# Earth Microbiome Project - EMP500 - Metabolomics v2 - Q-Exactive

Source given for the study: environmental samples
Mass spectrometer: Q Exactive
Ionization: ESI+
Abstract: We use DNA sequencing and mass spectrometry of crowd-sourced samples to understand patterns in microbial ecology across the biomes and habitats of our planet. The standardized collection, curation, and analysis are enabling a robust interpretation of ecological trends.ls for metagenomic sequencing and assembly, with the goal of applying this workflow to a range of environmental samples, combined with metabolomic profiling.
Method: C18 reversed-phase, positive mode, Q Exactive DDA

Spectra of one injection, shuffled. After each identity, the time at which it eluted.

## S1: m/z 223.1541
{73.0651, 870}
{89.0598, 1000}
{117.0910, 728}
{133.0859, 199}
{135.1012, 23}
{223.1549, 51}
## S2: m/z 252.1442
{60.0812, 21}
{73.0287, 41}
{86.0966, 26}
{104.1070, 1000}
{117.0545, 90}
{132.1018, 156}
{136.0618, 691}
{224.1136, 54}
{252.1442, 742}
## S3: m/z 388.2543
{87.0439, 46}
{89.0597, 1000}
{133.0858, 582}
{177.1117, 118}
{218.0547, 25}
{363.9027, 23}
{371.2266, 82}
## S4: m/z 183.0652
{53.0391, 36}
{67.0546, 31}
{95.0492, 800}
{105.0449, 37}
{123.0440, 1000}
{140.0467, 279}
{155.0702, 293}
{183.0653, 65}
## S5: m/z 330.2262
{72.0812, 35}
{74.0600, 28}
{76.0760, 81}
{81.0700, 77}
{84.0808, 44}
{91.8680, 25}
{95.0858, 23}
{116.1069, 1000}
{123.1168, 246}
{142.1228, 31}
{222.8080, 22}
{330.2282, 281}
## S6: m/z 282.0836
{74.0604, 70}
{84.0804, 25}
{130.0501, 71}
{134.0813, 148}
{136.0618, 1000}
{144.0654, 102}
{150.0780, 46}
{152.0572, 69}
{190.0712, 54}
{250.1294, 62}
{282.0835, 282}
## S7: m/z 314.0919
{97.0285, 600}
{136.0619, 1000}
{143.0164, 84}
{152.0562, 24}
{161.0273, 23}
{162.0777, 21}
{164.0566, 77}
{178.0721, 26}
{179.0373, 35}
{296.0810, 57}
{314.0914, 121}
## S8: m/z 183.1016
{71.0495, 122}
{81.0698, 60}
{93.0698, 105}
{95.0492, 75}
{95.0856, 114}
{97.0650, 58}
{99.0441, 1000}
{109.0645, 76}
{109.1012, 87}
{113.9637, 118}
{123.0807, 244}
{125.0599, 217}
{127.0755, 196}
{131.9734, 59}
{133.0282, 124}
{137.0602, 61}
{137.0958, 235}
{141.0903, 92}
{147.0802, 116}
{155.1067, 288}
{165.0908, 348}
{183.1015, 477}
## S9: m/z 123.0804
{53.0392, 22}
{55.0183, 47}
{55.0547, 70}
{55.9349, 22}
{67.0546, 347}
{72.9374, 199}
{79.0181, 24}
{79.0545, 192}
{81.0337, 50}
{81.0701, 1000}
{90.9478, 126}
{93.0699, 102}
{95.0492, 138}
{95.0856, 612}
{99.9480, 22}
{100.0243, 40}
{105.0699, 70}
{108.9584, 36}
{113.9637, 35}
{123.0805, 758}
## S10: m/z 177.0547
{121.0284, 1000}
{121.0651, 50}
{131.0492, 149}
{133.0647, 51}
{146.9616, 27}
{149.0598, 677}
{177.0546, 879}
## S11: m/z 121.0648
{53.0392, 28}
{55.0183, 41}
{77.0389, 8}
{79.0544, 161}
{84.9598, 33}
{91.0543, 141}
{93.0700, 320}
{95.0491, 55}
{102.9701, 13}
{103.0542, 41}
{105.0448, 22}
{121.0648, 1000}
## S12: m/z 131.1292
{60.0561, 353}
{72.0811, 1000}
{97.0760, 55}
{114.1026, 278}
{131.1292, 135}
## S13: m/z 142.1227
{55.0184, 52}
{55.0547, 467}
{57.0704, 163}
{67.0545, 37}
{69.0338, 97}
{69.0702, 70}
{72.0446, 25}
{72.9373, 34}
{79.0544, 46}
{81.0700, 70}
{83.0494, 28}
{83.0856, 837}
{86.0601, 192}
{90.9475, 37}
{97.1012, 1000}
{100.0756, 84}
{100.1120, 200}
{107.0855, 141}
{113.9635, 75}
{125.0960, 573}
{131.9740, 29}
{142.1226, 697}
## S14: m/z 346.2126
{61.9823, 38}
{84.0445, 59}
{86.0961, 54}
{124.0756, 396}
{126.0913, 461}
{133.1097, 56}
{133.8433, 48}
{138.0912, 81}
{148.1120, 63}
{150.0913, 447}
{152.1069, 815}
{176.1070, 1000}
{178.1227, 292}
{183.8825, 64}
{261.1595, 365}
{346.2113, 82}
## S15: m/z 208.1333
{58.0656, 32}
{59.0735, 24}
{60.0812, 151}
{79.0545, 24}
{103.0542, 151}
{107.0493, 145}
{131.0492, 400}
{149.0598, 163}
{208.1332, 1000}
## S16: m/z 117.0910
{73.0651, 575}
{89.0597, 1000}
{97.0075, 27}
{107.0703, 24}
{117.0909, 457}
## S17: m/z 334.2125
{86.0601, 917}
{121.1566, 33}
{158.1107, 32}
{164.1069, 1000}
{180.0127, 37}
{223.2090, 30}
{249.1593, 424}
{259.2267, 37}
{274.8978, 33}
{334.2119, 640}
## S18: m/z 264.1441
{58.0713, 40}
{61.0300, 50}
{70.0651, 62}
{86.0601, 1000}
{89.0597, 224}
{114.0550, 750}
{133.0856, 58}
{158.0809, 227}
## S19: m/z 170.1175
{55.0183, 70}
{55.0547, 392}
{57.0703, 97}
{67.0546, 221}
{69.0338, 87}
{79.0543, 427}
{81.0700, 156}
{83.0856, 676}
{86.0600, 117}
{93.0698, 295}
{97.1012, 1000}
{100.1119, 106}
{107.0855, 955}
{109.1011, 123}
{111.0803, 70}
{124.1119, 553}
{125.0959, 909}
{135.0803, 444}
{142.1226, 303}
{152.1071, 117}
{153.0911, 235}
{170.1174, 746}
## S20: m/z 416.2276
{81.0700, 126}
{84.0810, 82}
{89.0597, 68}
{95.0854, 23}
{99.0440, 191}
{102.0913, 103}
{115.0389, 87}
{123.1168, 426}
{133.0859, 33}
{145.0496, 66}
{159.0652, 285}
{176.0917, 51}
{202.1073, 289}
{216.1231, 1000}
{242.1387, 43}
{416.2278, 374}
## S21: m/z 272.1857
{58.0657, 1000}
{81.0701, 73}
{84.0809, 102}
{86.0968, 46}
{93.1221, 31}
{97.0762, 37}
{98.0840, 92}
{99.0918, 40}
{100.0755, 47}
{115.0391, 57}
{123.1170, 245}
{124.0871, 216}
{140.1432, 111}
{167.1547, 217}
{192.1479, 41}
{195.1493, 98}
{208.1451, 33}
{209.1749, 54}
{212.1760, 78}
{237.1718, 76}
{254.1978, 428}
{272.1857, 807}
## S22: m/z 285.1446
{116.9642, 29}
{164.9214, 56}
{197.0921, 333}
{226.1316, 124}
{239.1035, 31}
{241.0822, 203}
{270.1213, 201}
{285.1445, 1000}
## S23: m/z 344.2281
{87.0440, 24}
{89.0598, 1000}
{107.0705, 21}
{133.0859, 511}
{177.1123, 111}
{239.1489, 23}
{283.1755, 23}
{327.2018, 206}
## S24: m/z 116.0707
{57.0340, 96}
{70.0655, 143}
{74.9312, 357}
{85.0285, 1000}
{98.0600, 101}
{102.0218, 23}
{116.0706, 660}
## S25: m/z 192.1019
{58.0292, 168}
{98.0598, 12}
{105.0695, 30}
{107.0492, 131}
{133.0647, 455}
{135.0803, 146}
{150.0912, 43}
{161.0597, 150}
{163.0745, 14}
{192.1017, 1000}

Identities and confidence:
S1 (223.1541): The ion is C10H23O5+. Class: Organooxygen compounds. Retention time: 2.20 min.
Annotated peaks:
  m/z 223.1549 C10H23O5+ precursor
  m/z 133.0859 C6H13O3+ loss of C4H10O2
  m/z 117.0910 C6H13O2+
  m/z 89.0598 C4H9O2+
  m/z 73.0651 C4H9O+
S2 (252.1442): The ion is C10H22NO6+. Another ion of the same compound would help confirm this. Retention time: 0.44 min.
Annotated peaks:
  m/z 252.1442 C10H22NO6+ precursor
  m/z 224.1136 C8H18NO6+ loss of C2H4
  m/z 132.1018 C6H14NO2+
  m/z 117.0545 C5H9O3+
  m/z 104.1070 C5H14NO+
  m/z 73.0287 C3H5O2+
S3 (388.2543): Best structure, with high confidence: Octaethylene glycol, OCCOCCOCCOCCOCCOCCOCCOCCO (C16H34O9, [M+NH4]+). Retention time: 2.44 min.
Annotated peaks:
  m/z 371.2266 C16H35O9+ loss of NH3
  m/z 177.1117 C8H17O4+ (*CCOCCOCCOCCO)
  m/z 133.0858 C6H13O3+ (*CCOCCOCCO)
  m/z 89.0597 C4H9O2+ (*CCOCCO)
  m/z 87.0439 C4H7O2+
Ranked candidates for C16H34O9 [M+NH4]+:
  0.91 Octaethylene glycol, OCCOCCOCCOCCOCCOCCOCCOCCO
  0.09 other
S4 (183.0652): [M+H]+, C9H10O4, O(C)c1cc(C=O)cc(OC)c1O, Syringaldehyde [level 2]. Retention time: 2.67 min.
Annotated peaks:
  m/z 183.0653 C9H11O4+ precursor
  m/z 155.0702 C8H11O3+ loss of CO
  m/z 140.0467 C7H8O3+•
  m/z 123.0440 C7H7O2+ loss of C2H4O2
  m/z 95.0492 C6H7O+ loss of C3H4O3
  m/z 67.0546 C5H7+
  m/z 53.0391 C4H5+
S5 (330.2262): Likely formula C17H31NO5 ([M+H]+, ion C17H32NO5+). Retention time: 2.62 min.
Annotated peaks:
  m/z 330.2282 C17H32NO5+ precursor
  m/z 123.1168 C9H15+
  m/z 116.1069 C6H14NO+
  m/z 84.0808 C5H10N+
  m/z 81.0700 C6H9+
  m/z 76.0760 C3H10NO+
Ranked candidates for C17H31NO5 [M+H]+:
  0.09 COCCN1C(C)(C)CC(OC(=O)CCCC(=O)O)CC1(C)C (in silico)
  0.06 COCCN1C(C)(C)CC(OC(=O)CCC(=O)OC)CC1(C)C (in silico)
  0.85 other
S6 (282.0836): Likely formula C10H11N5O5 ([M+H]+, ion C10H12N5O5+). Retention time: 0.47 min.
Annotated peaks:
  m/z 282.0835 C10H12N5O5+ precursor
  m/z 152.0572 C5H6N5O+
  m/z 150.0780 C6H8N5+
  m/z 144.0654 C6H10NO3+
  m/z 136.0618 C5H6N5+
  m/z 130.0501 C5H8NO3+
  m/z 74.0604 C3H8NO+
Ranked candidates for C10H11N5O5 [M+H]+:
  0.39 9-riburonosyladenine, Nc1ncnc2c1ncn2C1OC(C(=O)O)C(O)C1O
  0.61 other
S7 (314.0919): C11H15N5O4S, seen as [M+H]+. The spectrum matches 5'-Deoxy-5'-(methylsulfinyl)adenosine, c1nc2c(N)ncnc2n1C1OC(CS(C)=O)C(O)C1O (MSI level 2). Retention time: 0.43 min.
Annotated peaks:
  m/z 314.0914 C11H16N5O4S+ precursor
  m/z 178.0721 C7H8N5O+
  m/z 164.0566 C6H6N5O+
  m/z 162.0777 C7H8N5+
  m/z 143.0164 C6H7O2S+
  m/z 136.0619 C5H6N5+ protonated adenine
  m/z 97.0285 C5H5O2+
S8 (183.1016): The ion is C10H15O3+. Retention time: 1.39 min.
Annotated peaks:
  m/z 183.1015 C10H15O3+ precursor
  m/z 165.0908 C10H13O2+ loss of H2O
  m/z 155.1067 C9H15O2+ loss of CO
  m/z 147.0802 C10H11O+ loss of 2 H2O
  m/z 141.0903 C8H13O2+ loss of C2H2O
  m/z 137.0958 C9H13O+ loss of CH2O2
  m/z 137.0602 C8H9O2+ loss of C2H6O
  m/z 127.0755 C7H11O2+ loss of C3H4O
  m/z 125.0599 C7H9O2+ loss of C3H6O
  m/z 123.0807 C8H11O+ loss of C2H4O2
  m/z 109.1012 C8H13+ loss of C2H2O3
  m/z 109.0645 C7H9O+ loss of C3H6O2
  m/z 99.0441 C5H7O2+ loss of C5H8O
  m/z 97.0650 C6H9O+ loss of C4H6O2
  m/z 95.0856 C7H11+ loss of C3H4O3
  m/z 95.0492 C6H7O+ loss of C4H8O2
  m/z 93.0698 C7H9+ loss of C3H6O3
  m/z 81.0698 C6H9+
  m/z 71.0495 C4H7O+
S9 (123.0804): The ion is C8H11O+. Retention time: 2.33 min.
Annotated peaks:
  m/z 123.0805 C8H11O+ precursor
  m/z 105.0699 C8H9+ loss of H2O
  m/z 95.0856 C7H11+ loss of CO
  m/z 95.0492 C6H7O+ loss of C2H4
  m/z 93.0699 C7H9+ loss of CH2O
  m/z 81.0701 C6H9+ loss of C2H2O
  m/z 81.0337 C5H5O+ loss of C3H6
  m/z 79.0545 C6H7+ loss of C2H4O
  m/z 67.0546 C5H7+ loss of C3H4O
  m/z 55.0547 C4H7+ loss of C4H4O
  m/z 55.0183 C3H3O+ loss of C5H8
S10 (177.0547): The ion is C10H9O3+. Retention time: 1.99 min.
Annotated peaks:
  m/z 177.0546 C10H9O3+ precursor
  m/z 149.0598 C9H9O2+ loss of CO
  m/z 133.0647 C9H9O+ loss of CO2
  m/z 131.0492 C9H7O+ loss of CH2O2
  m/z 121.0651 C8H9O+ loss of C2O2
  m/z 121.0284 C7H5O2+ loss of C3H4O
S11 (121.0648): The ion is C8H9O+. Retention time: 2.02 min.
Annotated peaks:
  m/z 121.0648 C8H9O+ precursor
  m/z 103.0542 C8H7+ loss of H2O
  m/z 95.0491 C6H7O+ loss of C2H2
  m/z 93.0700 C7H9+ loss of CO
  m/z 91.0543 C7H7+ loss of CH2O
  m/z 79.0544 C6H7+ loss of C2H2O
  m/z 55.0183 C3H3O+ loss of C5H6
  m/z 53.0392 C4H5+ loss of C4H4O
S12 (131.1292): Best structure, with high confidence: Agmatine, N=C(N)NCCCCN (C5H14N4, [M+H]+). Retention time: 0.30 min.
Annotated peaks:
  m/z 131.1292 C5H15N4+ precursor
  m/z 114.1026 C5H12N3+ loss of NH3
  m/z 72.0811 C4H10N+ (*CCCCN)
Ranked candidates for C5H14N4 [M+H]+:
  0.95 Agmatine, N=C(N)NCCCCN
  0.05 other
S13 (142.1227): The ion is C8H16NO+. Retention time: 2.58 min.
Annotated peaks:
  m/z 142.1226 C8H16NO+ precursor
  m/z 125.0960 C8H13O+ loss of NH3
  m/z 107.0855 C8H11+ loss of H2O + NH3
  m/z 100.1120 C6H14N+ loss of C2H2O
  m/z 100.0756 C5H10NO+ loss of C3H6
  m/z 97.1012 C7H13+ loss of CH3NO
  m/z 86.0601 C4H8NO+ loss of C4H8
  m/z 83.0856 C6H11+ loss of C2H5NO
  m/z 81.0700 C6H9+ loss of C2H7NO
  m/z 79.0544 C6H7+ loss of C2H9NO
  m/z 69.0702 C5H9+ loss of C3H7NO
  m/z 69.0338 C4H5O+ loss of C4H11N
  m/z 57.0704 C4H9+ loss of C4H7NO
  m/z 55.0547 C4H7+ loss of C4H9NO
  m/z 55.0184 C3H3O+ loss of C5H13N
S14 (346.2126): Best ion formula, uncertain: C19H28N3O3+. Retention time: 2.48 min.
Annotated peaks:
  m/z 346.2113 C19H28N3O3+ precursor
  m/z 261.1595 C15H21N2O2+ loss of C4H7NO
  m/z 178.1227 C11H16NO+
  m/z 176.1070 C11H14NO+
  m/z 152.1069 C9H14NO+
  m/z 150.0913 C9H12NO+
  m/z 148.1120 C10H14N+
  m/z 138.0912 C8H12NO+
  m/z 126.0913 C7H12NO+
  m/z 124.0756 C7H10NO+
  m/z 86.0961 C5H12N+
  m/z 84.0445 C4H6NO+
S15 (208.1333): The ion is C12H18NO2+. Retention time: 0.54 min.
Annotated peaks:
  m/z 208.1332 C12H18NO2+ precursor
  m/z 149.0598 C9H9O2+ loss of C3H9N
  m/z 131.0492 C9H7O+ loss of C3H11NO
  m/z 107.0493 C7H7O+
  m/z 103.0542 C8H7+
  m/z 79.0545 C6H7+
  m/z 60.0812 C3H10N+
  m/z 58.0656 C3H8N+
S16 (117.0910): The ion is C6H13O2+. Possibly formed in the source. Retention time: 2.24 min.
Annotated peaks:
  m/z 117.0909 C6H13O2+ precursor
  m/z 89.0597 C4H9O2+ loss of C2H4
  m/z 73.0651 C4H9O+ loss of C2H4O
S17 (334.2125): Likely formula C18H27N3O3 ([M+H]+, ion C18H28N3O3+). Retention time: 2.47 min.
Annotated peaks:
  m/z 334.2119 C18H28N3O3+ precursor
  m/z 249.1593 C14H21N2O2+ loss of C4H7NO
  m/z 164.1069 C10H14NO+
  m/z 86.0601 C4H8NO+
S18 (264.1441): Likely formula C11H21NO6 ([M+H]+, ion C11H22NO6+). Retention time: 1.18 min.
Annotated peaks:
  m/z 158.0809 C7H12NO3+
  m/z 133.0856 C6H13O3+
  m/z 114.0550 C5H8NO2+
  m/z 89.0597 C4H9O2+
  m/z 86.0601 C4H8NO+
  m/z 70.0651 C4H8N+
S19 (170.1175): Level 3: related to the [M+H-H2O]+ ion of Azelaic acid, O=C(O)CCCCCCCC(=O)O, with +HN -O (-0.9840 Da). (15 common, 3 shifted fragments) That gives C9H16NO2+. The link is tentative. Retention time: 2.60 min.
Annotated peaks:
  m/z 170.1174 C9H16NO2+ precursor
  m/z 135.0803 C9H11O+ loss of H2O + NH3
  m/z 125.0959 C8H13O+ loss of CH3NO
  m/z 124.1119 C8H14N+ loss of CH2O2
  m/z 111.0803 C7H11O+ loss of C2H5NO
  m/z 107.0855 C8H11+ loss of CH5NO2
  m/z 100.1119 C6H14N+ loss of C3H2O2
  m/z 97.1012 C7H13+ loss of C2H3NO2
  m/z 93.0698 C7H9+ loss of C2H7NO2
  m/z 86.0600 C4H8NO+ loss of C5H8O
  m/z 83.0856 C6H11+ loss of C3H5NO2
  m/z 81.0700 C6H9+ loss of C3H7NO2
  m/z 79.0543 C6H7+ loss of C3H9NO2
  m/z 69.0338 C4H5O+
  m/z 67.0546 C5H7+
  m/z 55.0547 C4H7+
  m/z 55.0183 C3H3O+
S20 (416.2276): Likely formula C20H33NO8 ([M+H]+, ion C20H34NO8+). Retention time: 2.65 min.
Annotated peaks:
  m/z 416.2278 C20H34NO8+ precursor
  m/z 242.1387 C12H20NO4+
  m/z 216.1231 C10H18NO4+
  m/z 202.1073 C9H16NO4+
  m/z 176.0917 C7H14NO4+
  m/z 159.0652 C7H11O4+
  m/z 145.0496 C6H9O4+
  m/z 123.1168 C9H15+
  m/z 115.0389 C5H7O3+
  m/z 102.0913 C5H12NO+
  m/z 99.0440 C5H7O2+
  m/z 89.0597 C4H9O2+
  m/z 84.0810 C5H10N+
  m/z 81.0700 C6H9+
S21 (272.1857): Likely formula C14H25NO4 ([M+H]+, ion C14H26NO4+). Retention time: 2.20 min.
Annotated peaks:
  m/z 272.1857 C14H26NO4+ precursor
  m/z 140.1432 C9H18N+
  m/z 123.1170 C9H15+
  m/z 115.0391 C5H7O3+
  m/z 100.0755 C5H10NO+
  m/z 86.0968 C5H12N+
  m/z 84.0809 C5H10N+
  m/z 81.0701 C6H9+
  m/z 58.0657 C3H8N+
Ranked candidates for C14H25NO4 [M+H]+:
  0.40 CC1(C)CC(OC(=O)CCCC(=O)O)CC(C)(C)N1
  0.21 COC(=O)CCC(=O)OC1CC(C)(C)NC(C)(C)C1
  0.04 CC(CC(=O)OC1CC(C)(C)NC(C)(C)C1)C(=O)O
  0.35 other
S22 (285.1446): Putatively Palythene (C13H20N2O5, [M+H]+): CC=CNC1=C(OC)C(=NCC(=O)O)CC(O)(CO)C1 The isomer CCC=NC1=C(OC)C(=NCC(=O)O)CC(O)(CO)C1 fits about as well. Retention time: 0.48 min.
Annotated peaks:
  m/z 285.1445 C13H21N2O5+ precursor
  m/z 270.1213 C12H18N2O5+•
  m/z 241.0822 C10H13N2O5+ loss of C3H8
  m/z 239.1035 C11H15N2O4+ loss of C2H6O
  m/z 226.1316 C11H18N2O3+•
  m/z 197.0921 C9H13N2O3+ loss of C4H8O2
S23 (344.2281): Best structure, with high confidence: heptaethylene glycol, OCCOCCOCCOCCOCCOCCOCCO (C14H30O8, [M+NH4]+). Retention time: 2.20 min.
Annotated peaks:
  m/z 327.2018 C14H31O8+ loss of NH3
  m/z 177.1123 C8H17O4+ (*CCOCCOCCOCCO)
  m/z 133.0859 C6H13O3+ (*CCOCCOCCO)
  m/z 89.0598 C4H9O2+ (*CCOCCO)
Ranked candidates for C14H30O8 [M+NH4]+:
  0.96 heptaethylene glycol, OCCOCCOCCOCCOCCOCCOCCO
  0.04 other
S24 (116.0707): Likely formula C5H9NO2 ([M+H]+, ion C5H10NO2+). Retention time: 0.37 min.
Annotated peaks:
  m/z 116.0706 C5H10NO2+ precursor
  m/z 98.0600 C5H8NO+ loss of H2O
  m/z 85.0285 C4H5O2+ loss of CH5N
  m/z 70.0655 C4H8N+ loss of CH2O2
  m/z 57.0340 C3H5O+ loss of C2H5NO
S25 (192.1019): The ion is C11H14NO2+. Retention time: 2.51 min.
Annotated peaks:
  m/z 192.1017 C11H14NO2+ precursor
  m/z 161.0597 C10H9O2+ loss of CH5N
  m/z 150.0912 C9H12NO+ loss of C2H2O
  m/z 135.0803 C9H11O+ loss of C2H3NO
  m/z 133.0647 C9H9O+ loss of C2H5NO
  m/z 107.0492 C7H7O+ loss of C4H7NO
  m/z 105.0695 C8H9+ loss of C3H5NO2
  m/z 58.0292 C2H4NO+
